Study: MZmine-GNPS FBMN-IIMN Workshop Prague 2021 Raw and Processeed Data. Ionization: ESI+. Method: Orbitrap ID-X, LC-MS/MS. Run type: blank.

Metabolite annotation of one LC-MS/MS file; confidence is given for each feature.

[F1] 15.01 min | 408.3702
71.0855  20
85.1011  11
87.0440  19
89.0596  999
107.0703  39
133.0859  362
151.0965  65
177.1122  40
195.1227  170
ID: C22H50NO5+; most likely C22H46O5 as [M+NH4]+. No structure assigned. Class: Organooxygen compounds. Estimated probability 0.94.
Candidates for C22H46O5 [M+NH4]+, with the chance of each: 2-[2-[2-(2-tetradecoxyethoxy)ethoxy]ethoxy]ethanol, CCCCCCCCCCCCCCOCCOCCOCCOCCO, p=58% | something else, p=42%
Annotated peaks: 151.0965 C6H15O4+ | 195.1227 C8H19O5+

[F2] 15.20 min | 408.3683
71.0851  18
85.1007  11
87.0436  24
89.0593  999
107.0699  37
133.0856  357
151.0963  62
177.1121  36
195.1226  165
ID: C22H50NO5+; most likely C22H46O5 as [M+NH4]+. No structure assigned. Class: Organooxygen compounds. Estimated probability 0.94.
Candidates for C22H46O5 [M+NH4]+, with the chance of each: 2-[2-[2-(2-tetradecoxyethoxy)ethoxy]ethoxy]ethanol, CCCCCCCCCCCCCCOCCOCCOCCOCCO, p=58% | something else, p=42%
Annotated peaks: 151.0963 C6H15O4+ | 195.1226 C8H19O5+

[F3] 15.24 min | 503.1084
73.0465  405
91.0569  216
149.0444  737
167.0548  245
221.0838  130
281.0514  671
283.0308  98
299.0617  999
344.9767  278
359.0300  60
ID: Unknown.

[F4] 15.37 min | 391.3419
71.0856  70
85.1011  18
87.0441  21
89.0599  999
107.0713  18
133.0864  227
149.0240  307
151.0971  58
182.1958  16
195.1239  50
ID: Ion formula C22H47O5+; adduct and structure open. Another ion of the same compound would help confirm this. Estimated probability 0.94.
Annotated peaks: 71.0856 C5H11+

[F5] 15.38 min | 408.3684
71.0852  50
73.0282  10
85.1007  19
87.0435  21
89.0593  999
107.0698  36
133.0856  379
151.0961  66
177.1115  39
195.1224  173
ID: C22H50NO5+; most likely C22H46O5 as [M+NH4]+. No structure assigned. Class: Organooxygen compounds. Estimated probability 0.94.
Candidates for C22H46O5 [M+NH4]+, with the chance of each: 2-[2-[2-(2-tetradecoxyethoxy)ethoxy]ethoxy]ethanol, CCCCCCCCCCCCCCOCCOCCOCCOCCO, p=58% | something else, p=42%
Annotated peaks: 71.0852 C5H11+ | 151.0961 C6H15O4+ | 195.1224 C8H19O5+

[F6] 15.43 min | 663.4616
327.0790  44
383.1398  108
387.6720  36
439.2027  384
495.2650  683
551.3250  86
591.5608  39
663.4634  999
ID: Unknown.

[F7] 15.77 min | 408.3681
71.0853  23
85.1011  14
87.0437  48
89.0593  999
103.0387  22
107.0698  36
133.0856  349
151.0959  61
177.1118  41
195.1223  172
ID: C22H50NO5+; most likely C22H46O5 as [M+NH4]+. No structure assigned. Class: Organooxygen compounds. Estimated probability 0.94.
Candidates for C22H46O5 [M+NH4]+, with the chance of each: 2-[2-[2-(2-tetradecoxyethoxy)ethoxy]ethoxy]ethanol, CCCCCCCCCCCCCCOCCOCCOCCOCCO, p=58% | something else, p=42%
Annotated peaks: 87.0437 C4H7O2+ | 151.0959 C6H15O4+ | 195.1223 C8H19O5+

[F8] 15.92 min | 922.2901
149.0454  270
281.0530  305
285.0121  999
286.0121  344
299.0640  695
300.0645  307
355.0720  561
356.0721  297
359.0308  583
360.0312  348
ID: Unknown.

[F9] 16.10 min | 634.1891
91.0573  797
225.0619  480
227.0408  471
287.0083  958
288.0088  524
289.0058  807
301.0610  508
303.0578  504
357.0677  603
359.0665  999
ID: Not annotated.

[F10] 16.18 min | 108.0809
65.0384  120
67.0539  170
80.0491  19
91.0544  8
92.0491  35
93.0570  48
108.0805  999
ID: Ion formula C7H10N+; adduct and structure open. Class: Pyridines and derivatives. Estimated probability 1.00.
Annotated peaks: 65.0384 C5H5+ | 67.0539 C5H7+ | 80.0491 C5H6N+ | 91.0544 C7H7+ | 92.0491 C6H6N+ | 93.0570 C6H7N+• | 108.0805 precursor

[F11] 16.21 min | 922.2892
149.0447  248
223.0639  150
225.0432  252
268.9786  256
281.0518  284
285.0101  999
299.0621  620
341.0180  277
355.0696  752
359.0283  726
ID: No confident match or formula.

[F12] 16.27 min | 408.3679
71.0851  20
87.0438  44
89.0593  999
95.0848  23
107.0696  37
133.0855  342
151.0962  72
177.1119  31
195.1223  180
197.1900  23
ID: C22H50NO5+; most likely C22H46O5 as [M+NH4]+. No structure assigned. Class: Organooxygen compounds. Estimated probability 0.94.
Candidates for C22H46O5 [M+NH4]+, with the chance of each: 2-[2-[2-(2-tetradecoxyethoxy)ethoxy]ethoxy]ethanol, CCCCCCCCCCCCCCOCCOCCOCCOCCO, p=58% | something else, p=42%
Annotated peaks: 87.0438 C4H7O2+ | 151.0962 C6H15O4+ | 195.1223 C8H19O5+

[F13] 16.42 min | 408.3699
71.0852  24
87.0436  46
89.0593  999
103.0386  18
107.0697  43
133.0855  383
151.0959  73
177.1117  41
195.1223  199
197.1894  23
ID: C22H50NO5+; most likely C22H46O5 as [M+NH4]+. No structure assigned. Class: Organooxygen compounds. Estimated probability 0.94.
Candidates for C22H46O5 [M+NH4]+, with the chance of each: 2-[2-[2-(2-tetradecoxyethoxy)ethoxy]ethoxy]ethanol, CCCCCCCCCCCCCCOCCOCCOCCOCCO, p=58% | something else, p=42%
Annotated peaks: 87.0436 C4H7O2+ | 107.0697 C4H11O3+ | 151.0959 C6H15O4+ | 195.1223 C8H19O5+

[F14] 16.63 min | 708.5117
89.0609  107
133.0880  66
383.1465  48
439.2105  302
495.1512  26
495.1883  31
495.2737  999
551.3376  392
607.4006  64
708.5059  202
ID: Unknown.

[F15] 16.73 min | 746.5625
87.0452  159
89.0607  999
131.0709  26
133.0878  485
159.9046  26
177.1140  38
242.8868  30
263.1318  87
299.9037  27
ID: Not annotated.

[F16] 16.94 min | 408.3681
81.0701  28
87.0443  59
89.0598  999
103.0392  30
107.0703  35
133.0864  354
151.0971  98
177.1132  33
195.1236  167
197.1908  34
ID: C22H50NO5+; most likely C22H46O5 as [M+NH4]+. No structure assigned. Class: Organooxygen compounds. Estimated probability 0.94.
Candidates for C22H46O5 [M+NH4]+, with the chance of each: 2-[2-[2-(2-tetradecoxyethoxy)ethoxy]ethoxy]ethanol, CCCCCCCCCCCCCCOCCOCCOCCOCCO, p=58% | something else, p=42%
Annotated peaks: 87.0443 C4H7O2+

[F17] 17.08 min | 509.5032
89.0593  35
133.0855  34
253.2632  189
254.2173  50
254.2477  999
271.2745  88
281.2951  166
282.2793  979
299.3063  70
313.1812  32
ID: C32H65N2O2+; most likely C32H64N2O2 as [M+H]+. No structure assigned. Class: Fatty Acyls. Estimated probability 0.91.
Candidates for C32H64N2O2 [M+H]+, with the chance of each: N-[2-(tetradecanoylamino)ethyl]hexadecanamide, CCCCCCCCCCCCCCCC(=O)NCCNC(=O)CCCCCCCCCCCCC, p=50% | something else, p=50%
Annotated peaks: 253.2632 C16H33N2+ | 254.2477 C16H32NO+ | 271.2745 C16H35N2O+ | 281.2951 C18H37N2+ | 282.2793 C18H36NO+

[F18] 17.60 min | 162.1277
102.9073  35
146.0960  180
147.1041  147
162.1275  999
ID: Ion formula C11H16N+; adduct and structure open. Estimated probability 1.00.
Candidates, with the chance of each: N-Methylephedrine, CC(C(O)c1ccccc1)N(C)C as [M+H-H2O]+, p=30% | 2,5-dimethyl-5,6,7,8-tetrahydroquinoline, Cc1ccc2c(n1)CCCC2C as [M+H]+, p=5% | 4,4-dimethyl-6,7-dihydro-1H-quinoline, CC1(C)C=CNC2=CCCC=C21 as [M+H]+, p=3% | something else, p=62%
Annotated peaks: 146.0960 C10H12N+ | 147.1041 C10H13N+• | 162.1275 precursor

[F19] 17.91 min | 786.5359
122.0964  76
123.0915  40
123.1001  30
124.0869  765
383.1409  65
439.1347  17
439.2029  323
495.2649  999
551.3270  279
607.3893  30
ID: Not annotated.

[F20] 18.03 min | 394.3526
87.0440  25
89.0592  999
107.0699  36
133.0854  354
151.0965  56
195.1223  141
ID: C21H48NO5+; most likely C21H44O5 as [M+NH4]+. No structure assigned. Class: Organooxygen compounds. Estimated probability 0.96.
Candidates for C21H44O5 [M+NH4]+, with the chance of each: 2-[2-[2-(2-tridecoxyethoxy)ethoxy]ethoxy]ethanol, CCCCCCCCCCCCCOCCOCCOCCOCCO, p=13% | 2-[2-[2-(2-tridecan-7-yloxyethoxy)ethoxy]ethoxy]ethanol, CCCCCCC(CCCCCC)OCCOCCOCCOCCO, p=6% | CCCCCCCCCCCC(C)OCCOCCOCCOCCO (in silico), p=4% | something else, p=77%
Annotated peaks: 151.0965 C6H15O4+ | 195.1223 C8H19O5+

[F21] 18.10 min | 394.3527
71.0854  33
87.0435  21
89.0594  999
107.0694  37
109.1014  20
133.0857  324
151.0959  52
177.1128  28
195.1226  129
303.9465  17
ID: C21H48NO5+; most likely C21H44O5 as [M+NH4]+. No structure assigned. Class: Organooxygen compounds. Estimated probability 0.96.
Candidates for C21H44O5 [M+NH4]+, with the chance of each: 2-[2-[2-(2-tridecoxyethoxy)ethoxy]ethoxy]ethanol, CCCCCCCCCCCCCOCCOCCOCCOCCO, p=13% | 2-[2-[2-(2-tridecan-7-yloxyethoxy)ethoxy]ethoxy]ethanol, CCCCCCC(CCCCCC)OCCOCCOCCOCCO, p=6% | CCCCCCCCCCCC(C)OCCOCCOCCOCCO (in silico), p=4% | something else, p=77%
Annotated peaks: 151.0959 C6H15O4+ | 195.1226 C8H19O5+

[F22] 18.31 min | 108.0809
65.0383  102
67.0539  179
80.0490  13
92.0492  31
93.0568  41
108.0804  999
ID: Ion formula C7H10N+; adduct and structure open. Class: Pyridines and derivatives. Estimated probability 1.00.
Annotated peaks: 65.0383 C5H5+ | 67.0539 C5H7+ | 80.0490 C5H6N+ | 92.0492 C6H6N+ | 93.0568 C6H7N+• | 108.0804 precursor

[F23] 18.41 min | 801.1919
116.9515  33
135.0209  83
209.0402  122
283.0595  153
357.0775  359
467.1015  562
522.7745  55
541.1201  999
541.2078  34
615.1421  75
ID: No confident match or formula.

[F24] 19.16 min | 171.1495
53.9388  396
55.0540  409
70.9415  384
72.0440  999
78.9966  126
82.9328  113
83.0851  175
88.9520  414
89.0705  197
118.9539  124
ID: C9H19N2O+; most likely C9H18N2O as [M+H]+. No structure assigned. Estimated probability 0.90.
Candidates for C9H18N2O [M+H]+, with the chance of each: 3-Cyclohexyl-1,1-dimethylurea, CN(C)C(=O)NC1CCCCC1, p=35% | something else, p=65%
Annotated peaks: 55.0540 C4H7+ | 72.0440 C3H6NO+ | 83.0851 C6H11+ | 89.0705 C3H9N2O+

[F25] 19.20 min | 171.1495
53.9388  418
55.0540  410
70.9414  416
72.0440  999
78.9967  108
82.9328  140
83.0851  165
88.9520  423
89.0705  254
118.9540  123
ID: C9H19N2O+; most likely C9H18N2O as [M+H]+. No structure assigned. Estimated probability 0.94.
Candidates for C9H18N2O [M+H]+, with the chance of each: 3-Cyclohexyl-1,1-dimethylurea, CN(C)C(=O)NC1CCCCC1, p=35% | something else, p=65%
Annotated peaks: 55.0540 C4H7+ | 72.0440 C3H6NO+ | 83.0851 C6H11+ | 89.0705 C3H9N2O+

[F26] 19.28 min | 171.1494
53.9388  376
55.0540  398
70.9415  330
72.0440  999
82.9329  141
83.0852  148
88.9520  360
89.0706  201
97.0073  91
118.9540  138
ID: C9H19N2O+; most likely C9H18N2O as [M+H]+. No structure assigned. Estimated probability 0.95.
Candidates for C9H18N2O [M+H]+, with the chance of each: 3-Cyclohexyl-1,1-dimethylurea, CN(C)C(=O)NC1CCCCC1, p=43% | something else, p=57%
Annotated peaks: 55.0540 C4H7+ | 72.0440 C3H6NO+ | 83.0852 C6H11+ | 89.0706 C3H9N2O+
